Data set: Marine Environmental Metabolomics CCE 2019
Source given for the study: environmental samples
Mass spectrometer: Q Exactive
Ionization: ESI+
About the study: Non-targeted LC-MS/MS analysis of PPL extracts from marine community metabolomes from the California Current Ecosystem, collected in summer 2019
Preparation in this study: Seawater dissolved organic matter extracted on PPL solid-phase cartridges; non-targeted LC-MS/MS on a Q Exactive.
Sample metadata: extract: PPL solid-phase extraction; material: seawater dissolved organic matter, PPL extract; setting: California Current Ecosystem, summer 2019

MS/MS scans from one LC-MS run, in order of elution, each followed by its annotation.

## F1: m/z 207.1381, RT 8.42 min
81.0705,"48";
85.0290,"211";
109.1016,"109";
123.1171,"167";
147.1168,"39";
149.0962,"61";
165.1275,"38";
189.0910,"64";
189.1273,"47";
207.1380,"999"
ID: Ion formula C13H19O2+; adduct and structure open.
Annotated peaks: 81.0705: C6H9+; 85.0290: C4H5O2+; 109.1016: C8H13+ (C5H6O2 lost); 123.1171: C9H15+ (C4H4O2 lost); 147.1168: C11H15+ (C2H4O2 lost); 149.0962: C10H13O+ (C3H6O lost); 165.1275: C11H17O+ (C2H2O lost); 189.1273: C13H17O+ (H2O lost); 207.1380: C13H19O2+ precursor

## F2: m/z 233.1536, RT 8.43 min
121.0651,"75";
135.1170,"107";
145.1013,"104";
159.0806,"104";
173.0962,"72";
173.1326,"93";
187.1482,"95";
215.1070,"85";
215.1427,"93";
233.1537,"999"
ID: Ion formula C15H21O2+; adduct and structure open.
Annotated peaks: 121.0651: C8H9O+; 135.1170: C10H15+ (C5H6O2 lost); 159.0806: C11H11O+ (C4H10O lost); 173.1326: C13H17+ (C2H4O2 lost); 187.1482: C14H19+ (CH2O2 lost); 215.1427: C15H19O+ (H2O lost); 233.1537: C15H21O2+ precursor

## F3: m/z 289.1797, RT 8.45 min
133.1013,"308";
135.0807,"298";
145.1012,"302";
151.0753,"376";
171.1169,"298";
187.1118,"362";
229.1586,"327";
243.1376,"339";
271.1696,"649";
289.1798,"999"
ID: Ion formula C18H25O3+; adduct and structure open.
Annotated peaks: 135.0807: C9H11O+; 151.0753: C9H11O2+; 171.1169: C13H15+; 187.1118: C13H15O+; 229.1586: C16H21O+ (C2H4O2 lost); 243.1376: C16H19O2+ (C2H6O lost); 271.1696: C18H23O2+ (H2O lost); 289.1798: C18H25O3+ precursor

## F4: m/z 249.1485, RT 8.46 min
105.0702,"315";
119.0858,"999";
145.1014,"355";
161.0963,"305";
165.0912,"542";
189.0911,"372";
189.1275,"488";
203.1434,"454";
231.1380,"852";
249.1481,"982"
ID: Ion formula C15H21O3+; adduct and structure open. Likely class: Prenol lipids.
Annotated peaks: 105.0702: C8H9+; 119.0858: C9H11+; 165.0912: C10H13O2+ (C5H8O lost); 189.0911: C12H13O2+ (C3H8O lost); 189.1275: C13H17O+ (C2H4O2 lost); 203.1434: C14H19O+ (CH2O2 lost); 231.1380: C15H19O2+ (H2O lost); 249.1481: C15H21O3+ precursor

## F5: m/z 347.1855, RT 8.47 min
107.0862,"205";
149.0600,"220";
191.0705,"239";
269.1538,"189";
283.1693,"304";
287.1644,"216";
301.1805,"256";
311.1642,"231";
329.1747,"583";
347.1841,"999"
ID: Ion formula C20H27O5+; adduct and structure open.
Annotated peaks: 107.0862: C8H11+; 149.0600: C9H9O2+; 191.0705: C11H11O3+; 269.1538: C18H21O2+ (C2H6O3 lost); 283.1693: C19H23O2+ (CH2O2 + H2O lost); 287.1644: C18H23O3+ (C2H4O2 lost); 301.1805: C19H25O3+ (CH2O2 lost); 311.1642: C20H23O3+ (2 H2O lost); 329.1747: C20H25O4+ (H2O lost); 347.1841: C20H27O5+ precursor

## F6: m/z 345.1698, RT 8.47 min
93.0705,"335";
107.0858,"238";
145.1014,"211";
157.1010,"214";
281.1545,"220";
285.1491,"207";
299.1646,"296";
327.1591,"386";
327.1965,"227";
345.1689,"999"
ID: Ion formula C20H25O5+; adduct and structure open.
Annotated peaks: 93.0705: C7H9+; 107.0858: C8H11+; 281.1545: C19H21O2+ (CH2O2 + H2O lost); 285.1491: C18H21O3+ (C2H4O2 lost); 299.1646: C19H23O3+ (CH2O2 lost); 327.1591: C20H23O4+ (H2O lost); 345.1689: C20H25O5+ precursor

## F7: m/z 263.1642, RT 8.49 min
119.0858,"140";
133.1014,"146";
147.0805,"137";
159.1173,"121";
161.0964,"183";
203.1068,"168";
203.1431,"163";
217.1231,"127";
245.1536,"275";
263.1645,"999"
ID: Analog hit: Damsin | C=C1C(=O)OC2C1CCC(C)C1CCC(=O)C12C | [M+H]+ | delta +14.0157 | +CH2. So [M+H]+ of C16H22O3. Treat the relationship as a lead only.
Annotated peaks: 119.0858: C9H11+; 147.0805: C10H11O+; 203.1068: C13H15O2+ (C3H8O lost); 203.1431: C14H19O+ (C2H4O2 lost); 245.1536: C16H21O2+ (H2O lost); 263.1645: C16H23O3+ precursor

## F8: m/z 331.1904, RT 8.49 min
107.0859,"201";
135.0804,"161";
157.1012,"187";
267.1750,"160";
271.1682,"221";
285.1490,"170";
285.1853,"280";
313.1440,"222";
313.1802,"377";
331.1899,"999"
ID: Ion formula C20H27O4+; adduct and structure open.
Annotated peaks: 107.0859: C8H11+; 135.0804: C9H11O+; 267.1750: C19H23O+ (CH2O2 + H2O lost); 285.1490: C18H21O3+ (C2H6O lost); 285.1853: C19H25O2+ (CH2O2 lost); 313.1802: C20H25O3+ (H2O lost); 331.1899: C20H27O4+ precursor

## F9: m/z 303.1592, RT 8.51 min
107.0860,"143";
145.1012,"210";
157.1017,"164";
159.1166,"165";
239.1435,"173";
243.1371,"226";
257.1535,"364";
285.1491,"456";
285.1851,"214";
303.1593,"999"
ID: Ion formula C18H23O4+; adduct and structure open.
Annotated peaks: 107.0860: C8H11+; 239.1435: C17H19O+ (CH2O2 + H2O lost); 257.1535: C17H21O2+ (CH2O2 lost); 285.1491: C18H21O3+ (H2O lost); 303.1593: C18H23O4+ precursor

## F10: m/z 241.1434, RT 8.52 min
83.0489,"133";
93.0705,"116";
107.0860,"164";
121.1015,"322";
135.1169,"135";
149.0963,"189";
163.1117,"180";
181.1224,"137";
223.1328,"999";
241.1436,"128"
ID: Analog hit: 2-((1S)-1-Hydroxypentyl)-4-methoxy-2,3-dihydropyran-6-one | CCCCC(O)C1CC(OC)=CC(=O)O1 | [M+H]+ | delta +26.0157 | +C2H2. So [M+H]+ of C13H20O4. The link is tentative.
Annotated peaks: 93.0705: C7H9+; 107.0860: C8H11+; 135.1169: C10H15+; 149.0963: C10H13O+ (C3H8O3 lost); 163.1117: C11H15O+ (C2H6O3 lost); 181.1224: C11H17O2+ (C2H4O2 lost); 223.1328: C13H19O3+ (H2O lost); 241.1436: C13H21O4+ precursor

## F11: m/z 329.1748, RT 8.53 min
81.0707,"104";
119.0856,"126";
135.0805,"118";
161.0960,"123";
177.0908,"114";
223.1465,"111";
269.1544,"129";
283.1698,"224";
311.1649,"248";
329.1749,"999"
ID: Ion formula C20H25O4+; adduct and structure open.
Annotated peaks: 81.0707: C6H9+; 119.0856: C9H11+; 135.0805: C9H11O+; 177.0908: C11H13O2+; 269.1544: C18H21O2+ (C2H4O2 lost); 283.1698: C19H23O2+ (CH2O2 lost); 311.1649: C20H23O3+ (H2O lost); 329.1749: C20H25O4+ precursor

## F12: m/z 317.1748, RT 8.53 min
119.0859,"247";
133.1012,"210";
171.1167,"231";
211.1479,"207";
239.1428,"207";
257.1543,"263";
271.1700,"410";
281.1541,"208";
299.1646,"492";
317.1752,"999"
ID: Ion formula C19H25O4+; adduct and structure open.
Annotated peaks: 119.0859: C9H11+; 171.1167: C13H15+; 211.1479: C16H19+; 239.1428: C17H19O+ (C2H6O3 lost); 257.1543: C17H21O2+ (C2H4O2 lost); 271.1700: C18H23O2+ (CH2O2 lost); 281.1541: C19H21O2+ (2 H2O lost); 299.1646: C19H23O3+ (H2O lost); 317.1752: C19H25O4+ precursor

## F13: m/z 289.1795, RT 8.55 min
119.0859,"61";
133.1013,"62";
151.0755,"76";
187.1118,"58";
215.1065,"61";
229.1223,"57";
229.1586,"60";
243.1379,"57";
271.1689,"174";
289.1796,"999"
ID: Ion formula C18H25O3+; adduct and structure open.
Annotated peaks: 119.0859: C9H11+; 151.0755: C9H11O2+; 187.1118: C13H15O+; 215.1065: C14H15O2+ (C4H10O lost); 229.1223: C15H17O2+ (C3H8O lost); 229.1586: C16H21O+ (C2H4O2 lost); 243.1379: C16H19O2+ (C2H6O lost); 271.1689: C18H23O2+ (H2O lost); 289.1796: C18H25O3+ precursor

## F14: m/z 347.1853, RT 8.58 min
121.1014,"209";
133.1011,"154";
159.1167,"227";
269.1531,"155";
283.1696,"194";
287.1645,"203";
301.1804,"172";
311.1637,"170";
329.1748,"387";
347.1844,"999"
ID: Ion formula C20H27O5+; adduct and structure open.
Annotated peaks: 283.1696: C19H23O2+ (CH2O2 + H2O lost); 287.1645: C18H23O3+ (C2H4O2 lost); 301.1804: C19H25O3+ (CH2O2 lost); 329.1748: C20H25O4+ (H2O lost); 347.1844: C20H27O5+ precursor

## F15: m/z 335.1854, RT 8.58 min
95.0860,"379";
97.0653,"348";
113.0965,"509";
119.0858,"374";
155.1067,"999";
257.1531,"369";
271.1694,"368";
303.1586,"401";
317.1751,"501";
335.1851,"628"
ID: Ion formula C19H27O5+; adduct and structure open.
Annotated peaks: 95.0860: C7H11+; 97.0653: C6H9O+; 113.0965: C7H13O+; 119.0858: C9H11+; 155.1067: C9H15O2+; 271.1694: C18H23O2+ (CH2O2 + H2O lost); 317.1751: C19H25O4+ (H2O lost); 335.1851: C19H27O5+ precursor

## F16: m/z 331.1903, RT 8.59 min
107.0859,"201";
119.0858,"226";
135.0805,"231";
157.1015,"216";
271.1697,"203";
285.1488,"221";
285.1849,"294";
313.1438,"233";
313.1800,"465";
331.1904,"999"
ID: Ion formula C20H27O4+; adduct and structure open.
Annotated peaks: 107.0859: C8H11+; 119.0858: C9H11+; 135.0805: C9H11O+; 271.1697: C18H23O2+ (C2H4O2 lost); 285.1488: C18H21O3+ (C2H6O lost); 285.1849: C19H25O2+ (CH2O2 lost); 313.1800: C20H25O3+ (H2O lost); 331.1904: C20H27O4+ precursor

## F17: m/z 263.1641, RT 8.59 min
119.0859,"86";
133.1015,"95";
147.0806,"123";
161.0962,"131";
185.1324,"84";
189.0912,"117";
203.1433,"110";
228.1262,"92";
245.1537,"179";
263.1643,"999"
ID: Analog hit: Damsin | C=C1C(=O)OC2C1CCC(C)C1CCC(=O)C12C | [M+H]+ | delta +14.0157 | +CH2. That gives C16H22O3 ([M+H]+). The link is tentative.
Annotated peaks: 119.0859: C9H11+; 147.0806: C10H11O+; 185.1324: C14H17+ (C2H6O3 lost); 189.0912: C12H13O2+ (C4H10O lost); 203.1433: C14H19O+ (C2H4O2 lost); 245.1537: C16H21O2+ (H2O lost); 263.1643: C16H23O3+ precursor

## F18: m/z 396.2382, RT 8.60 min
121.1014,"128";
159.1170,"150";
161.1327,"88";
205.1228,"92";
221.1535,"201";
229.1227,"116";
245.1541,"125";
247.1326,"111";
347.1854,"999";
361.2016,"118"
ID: Ion C21H34NO6+, likely [M+NH4]+ of C21H30O6; structure open.
Annotated peaks: 161.1327: C12H17+; 205.1228: C13H17O2+; 221.1535: C14H21O2+; 245.1541: C16H21O2+; 247.1326: C15H19O3+; 347.1854: C20H27O5+ (CH7NO lost); 361.2016: C21H29O5+ (H2O + NH3 lost)

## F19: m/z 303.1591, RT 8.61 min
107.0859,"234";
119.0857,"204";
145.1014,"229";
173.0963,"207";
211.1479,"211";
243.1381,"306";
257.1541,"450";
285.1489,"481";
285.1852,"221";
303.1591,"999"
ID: Ion formula C18H23O4+; adduct and structure open.
Annotated peaks: 107.0859: C8H11+; 119.0857: C9H11+; 211.1479: C16H19+ (C2H4O4 lost); 243.1381: C16H19O2+ (C2H4O2 lost); 257.1541: C17H21O2+ (CH2O2 lost); 285.1489: C18H21O3+ (H2O lost); 303.1591: C18H23O4+ precursor

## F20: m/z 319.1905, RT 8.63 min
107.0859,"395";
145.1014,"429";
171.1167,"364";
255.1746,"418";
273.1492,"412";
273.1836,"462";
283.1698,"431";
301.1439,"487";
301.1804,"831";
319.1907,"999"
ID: Ion formula C19H27O4+; adduct and structure open.
Annotated peaks: 107.0859: C8H11+; 171.1167: C13H15+; 255.1746: C18H23O+ (CH2O2 + H2O lost); 273.1492: C17H21O3+ (C2H6O lost); 283.1698: C19H23O2+ (2 H2O lost); 301.1804: C19H25O3+ (H2O lost); 319.1907: C19H27O4+ precursor

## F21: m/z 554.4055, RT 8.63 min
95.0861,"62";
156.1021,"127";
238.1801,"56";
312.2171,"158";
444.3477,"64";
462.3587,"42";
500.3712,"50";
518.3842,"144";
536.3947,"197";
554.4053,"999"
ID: Ion formula C31H56NO7+; adduct and structure open.
Annotated peaks: 95.0861: C7H11+; 156.1021: C8H14NO2+; 238.1801: C14H24NO2+; 312.2171: C17H30NO4+; 444.3477: C28H46NO3+; 462.3587: C28H48NO4+ (C3H8O3 lost); 518.3842: C31H52NO5+ (2 H2O lost); 536.3947: C31H54NO6+ (H2O lost); 554.4053: C31H56NO7+ precursor

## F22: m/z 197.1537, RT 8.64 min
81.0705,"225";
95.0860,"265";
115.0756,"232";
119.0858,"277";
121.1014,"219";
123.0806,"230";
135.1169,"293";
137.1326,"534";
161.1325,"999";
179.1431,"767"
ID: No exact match. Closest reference: 3-hydroxylauric acid, CCCCCCCCCC(O)CC(=O)O ([M+H-H2O]+ 199.1693), shifted by -2.0157 (-H2). That gives C12H21O2+. Treat the relationship as a lead only.
Annotated peaks: 81.0705: C6H9+; 95.0860: C7H11+; 115.0756: C6H11O2+ (C6H10 lost); 119.0858: C9H11+ (C3H10O2 lost); 123.0806: C8H11O+ (C4H10O lost); 135.1169: C10H15+ (C2H6O2 lost); 137.1326: C10H17+ (C2H4O2 lost); 161.1325: C12H17+ (2 H2O lost); 179.1431: C12H19O+ (H2O lost)

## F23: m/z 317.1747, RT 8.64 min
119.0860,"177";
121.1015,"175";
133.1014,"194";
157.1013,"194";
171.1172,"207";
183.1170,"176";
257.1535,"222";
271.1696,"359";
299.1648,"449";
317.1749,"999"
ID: Ion formula C19H25O4+; adduct and structure open.
Annotated peaks: 119.0860: C9H11+; 171.1172: C13H15+; 183.1170: C14H15+; 257.1535: C17H21O2+ (C2H4O2 lost); 271.1696: C18H23O2+ (CH2O2 lost); 299.1648: C19H23O3+ (H2O lost); 317.1749: C19H25O4+ precursor

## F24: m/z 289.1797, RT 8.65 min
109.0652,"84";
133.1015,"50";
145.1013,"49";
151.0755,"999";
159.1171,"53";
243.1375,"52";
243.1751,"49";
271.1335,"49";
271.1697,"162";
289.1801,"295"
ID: Ion formula C18H25O3+; adduct and structure open.
Annotated peaks: 109.0652: C7H9O+; 151.0755: C9H11O2+; 243.1375: C16H19O2+ (C2H6O lost); 243.1751: C17H23O+ (CH2O2 lost); 271.1697: C18H23O2+ (H2O lost); 289.1801: C18H25O3+ precursor

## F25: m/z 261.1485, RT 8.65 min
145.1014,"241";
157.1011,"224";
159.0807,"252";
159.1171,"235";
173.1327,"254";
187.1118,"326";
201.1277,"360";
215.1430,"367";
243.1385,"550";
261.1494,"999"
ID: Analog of parthenolide (C=C1C(=O)OC2C1CCC(C)=CCCC1(C)OC21); mass difference +12.0000, +C. Likely C16H20O3, observed as [M+H]+. The link is tentative.
Annotated peaks: 159.0807: C11H11O+; 173.1327: C13H17+ (C3H4O3 lost); 187.1118: C13H15O+ (C3H6O2 lost); 201.1277: C14H17O+ (C2H4O2 lost); 215.1430: C15H19O+ (CH2O2 lost); 243.1385: C16H19O2+ (H2O lost); 261.1494: C16H21O3+ precursor

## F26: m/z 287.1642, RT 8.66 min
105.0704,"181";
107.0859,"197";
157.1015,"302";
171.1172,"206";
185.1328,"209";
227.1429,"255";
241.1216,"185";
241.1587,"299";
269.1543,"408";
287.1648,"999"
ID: Ion formula C18H23O3+; adduct and structure open.
Annotated peaks: 105.0704: C8H9+; 107.0859: C8H11+; 171.1172: C13H15+; 185.1328: C14H17+; 227.1429: C16H19O+ (C2H4O2 lost); 241.1587: C17H21O+ (CH2O2 lost); 269.1543: C18H21O2+ (H2O lost); 287.1648: C18H23O3+ precursor

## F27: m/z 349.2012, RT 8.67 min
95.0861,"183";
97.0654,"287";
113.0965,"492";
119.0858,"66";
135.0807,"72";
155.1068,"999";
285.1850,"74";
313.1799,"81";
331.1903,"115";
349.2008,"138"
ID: Ion C20H29O5+, likely [M+H]+ of C20H28O5; structure open.
Annotated peaks: 95.0861: C7H11+; 97.0654: C6H9O+; 113.0965: C7H13O+; 119.0858: C9H11+; 135.0807: C9H11O+; 155.1068: C9H15O2+; 285.1850: C19H25O2+ (CH2O2 + H2O lost); 313.1799: C20H25O3+ (2 H2O lost); 331.1903: C20H27O4+ (H2O lost); 349.2008: C20H29O5+ precursor

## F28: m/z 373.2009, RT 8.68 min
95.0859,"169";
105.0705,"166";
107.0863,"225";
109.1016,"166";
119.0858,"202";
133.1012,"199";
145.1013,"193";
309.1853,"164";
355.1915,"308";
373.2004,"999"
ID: Ion formula C22H29O5+; adduct and structure open.
Annotated peaks: 95.0859: C7H11+; 105.0705: C8H9+; 107.0863: C8H11+; 109.1016: C8H13+; 119.0858: C9H11+; 309.1853: C21H25O2+ (CH2O2 + H2O lost); 355.1915: C22H27O4+ (H2O lost); 373.2004: C22H29O5+ precursor

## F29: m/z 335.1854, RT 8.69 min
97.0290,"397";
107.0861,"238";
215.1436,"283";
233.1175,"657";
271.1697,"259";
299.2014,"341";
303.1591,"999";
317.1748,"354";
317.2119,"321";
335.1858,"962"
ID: Ion formula C19H27O5+; adduct and structure open.
Annotated peaks: 97.0290: C5H5O2+; 107.0861: C8H11+; 215.1436: C15H19O+; 233.1175: C14H17O3+; 271.1697: C18H23O2+ (CH2O2 + H2O lost); 303.1591: C18H23O4+ (CH4O lost); 317.1748: C19H25O4+ (H2O lost); 335.1858: C19H27O5+ precursor

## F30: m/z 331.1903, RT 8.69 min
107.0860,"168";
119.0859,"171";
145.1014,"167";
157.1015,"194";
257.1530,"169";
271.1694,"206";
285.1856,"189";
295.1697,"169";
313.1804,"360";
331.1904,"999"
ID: Ion formula C20H27O4+; adduct and structure open.
Annotated peaks: 107.0860: C8H11+; 119.0859: C9H11+; 271.1694: C18H23O2+ (C2H4O2 lost); 285.1856: C19H25O2+ (CH2O2 lost); 295.1697: C20H23O2+ (2 H2O lost); 313.1804: C20H25O3+ (H2O lost); 331.1904: C20H27O4+ precursor
